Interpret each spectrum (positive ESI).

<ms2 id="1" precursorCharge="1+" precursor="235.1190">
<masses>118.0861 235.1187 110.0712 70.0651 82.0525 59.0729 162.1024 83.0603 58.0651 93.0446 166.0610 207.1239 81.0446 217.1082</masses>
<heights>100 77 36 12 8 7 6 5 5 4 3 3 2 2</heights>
<ann>"C5H12NO2+" "C11H15N4O2+ precursor" "C5H8N3+" "C4H8N+" "" "" "C9H12N3+ (C2H3NO2 lost)" "C4H7N2+" "C3H8N+" "" "" "" "" ""</ann>
</ms2>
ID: The ion is C11H15N4O2+. (p = 1.00). RT 68 s.

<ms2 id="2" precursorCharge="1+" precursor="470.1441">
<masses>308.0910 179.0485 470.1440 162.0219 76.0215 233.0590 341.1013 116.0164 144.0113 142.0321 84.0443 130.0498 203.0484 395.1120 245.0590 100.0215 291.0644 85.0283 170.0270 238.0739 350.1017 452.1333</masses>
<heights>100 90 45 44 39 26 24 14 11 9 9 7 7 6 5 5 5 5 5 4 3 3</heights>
<ann>"C10H18N3O6S+" "" "C16H28N3O11S+ precursor" "C5H8NO3S+" "C2H6NS+" "" "C11H21N2O8S+" "C4H6NOS+" "C5H6NO2S+" "C6H8NOS+" "C4H6NO+" "C5H8NO3+" "" "C14H23N2O9S+ (C2H5NO2 lost)" "C9H13N2O4S+" "C4H6NS+" "C10H15N2O6S+" "C4H5O2+" "C7H8NO2S+" "" "" ""</ann>
</ms2>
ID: C16H28N3O11S+; most likely C16H27N3O11S as [M+H]+. No structure assigned. (p = 0.99). RT 68 s.
Chance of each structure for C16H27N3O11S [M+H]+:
NC(CCC(=O)NC(CSC1OC(CO)C(O)C(O)C1O)C(=O)NCC(=O)O)C(=O)O (0.38)
O=C(O)CNC(=O)C(CS)NC(=O)CCC(NC1OC(CO)C(O)C(O)C1O)C(=O)O (0.17)
something else (0.45)

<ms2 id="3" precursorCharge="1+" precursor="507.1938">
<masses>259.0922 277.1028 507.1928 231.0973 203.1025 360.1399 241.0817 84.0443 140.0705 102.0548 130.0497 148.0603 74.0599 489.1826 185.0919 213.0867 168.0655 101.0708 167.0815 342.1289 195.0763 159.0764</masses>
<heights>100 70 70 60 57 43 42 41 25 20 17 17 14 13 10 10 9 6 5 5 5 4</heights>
<ann>"C10H15N2O6+" "C10H17N2O7+" "C19H31N4O12+ precursor" "C9H15N2O5+" "C8H15N2O4+" "C14H22N3O8+" "C10H13N2O5+" "C4H6NO+" "C7H10NO2+" "C4H8NO2+" "C5H8NO3+" "" "C3H8NO+" "C19H29N4O11+ (H2O lost)" "C8H13N2O3+" "C9H13N2O4+" "C8H10NO3+" "C4H9N2O+" "C8H11N2O2+" "C14H20N3O7+" "C9H11N2O3+" ""</ann>
</ms2>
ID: C19H31N4O12+; most likely C19H30N4O12 as [M+H]+. No structure assigned. (p = 0.99). RT 69 s.
Chance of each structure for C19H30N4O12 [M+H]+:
CC(O)C(N)C(=O)NC(CCC(=O)O)C(=O)NC(CCC(=O)O)C(=O)NC(CCC(=O)O)C(=O)O (in silico) (0.11)
something else (0.89)

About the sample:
Organism: Escherichia coli
Acquired on: Orbitrap Fusion Lumos
Study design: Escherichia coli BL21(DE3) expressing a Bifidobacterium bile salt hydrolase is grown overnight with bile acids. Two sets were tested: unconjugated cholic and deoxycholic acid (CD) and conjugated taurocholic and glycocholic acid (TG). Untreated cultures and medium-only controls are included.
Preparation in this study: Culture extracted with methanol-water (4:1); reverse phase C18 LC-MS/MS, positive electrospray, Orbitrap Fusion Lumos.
Extract: methanol-water (4:1)
Bile acid set: unconjugated (CD)
Genotype: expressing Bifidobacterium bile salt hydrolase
Strain: BL21(DE3)
Material: bacterial culture
Method: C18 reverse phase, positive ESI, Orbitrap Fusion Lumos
Treatment: untreated
Title: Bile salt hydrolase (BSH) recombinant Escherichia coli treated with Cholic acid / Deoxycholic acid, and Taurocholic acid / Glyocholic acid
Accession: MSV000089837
